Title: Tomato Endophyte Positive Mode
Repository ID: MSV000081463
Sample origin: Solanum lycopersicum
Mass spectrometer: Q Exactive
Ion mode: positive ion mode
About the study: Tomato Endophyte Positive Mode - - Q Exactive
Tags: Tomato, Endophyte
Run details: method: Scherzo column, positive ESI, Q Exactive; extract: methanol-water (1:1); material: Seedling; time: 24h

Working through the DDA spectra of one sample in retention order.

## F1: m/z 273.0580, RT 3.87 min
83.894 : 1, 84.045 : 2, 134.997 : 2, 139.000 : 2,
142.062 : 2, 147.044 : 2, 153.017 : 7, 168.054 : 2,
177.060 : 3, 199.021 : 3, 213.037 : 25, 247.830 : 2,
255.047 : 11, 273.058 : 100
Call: Assigned ions: 255.047 C9H12NaO7+, 213.037 C7H10NaO6+, 199.021 C6H8NaO6+, 153.017 C7H5O4+. Likely formula C9H14O8 ([M+Na]+, ion C9H14NaO8+).
Structure candidates for C9H14O8 [M+Na]+, most likely first: O=C1OC(C(O)CO)C(OCC(O)CO)=C1O, p=0.11; none of these, p=0.89

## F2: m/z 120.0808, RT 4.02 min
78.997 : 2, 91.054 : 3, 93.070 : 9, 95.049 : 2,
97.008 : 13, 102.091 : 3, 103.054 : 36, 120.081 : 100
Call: Ion formula C8H10N+; adduct and structure open.

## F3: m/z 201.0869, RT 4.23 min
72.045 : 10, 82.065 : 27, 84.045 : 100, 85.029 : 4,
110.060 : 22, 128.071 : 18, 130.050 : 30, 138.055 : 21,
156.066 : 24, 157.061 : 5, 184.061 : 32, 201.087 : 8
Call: Ion formula C8H13N2O4+; adduct and structure open. Class: Carboxylic acids and derivatives.
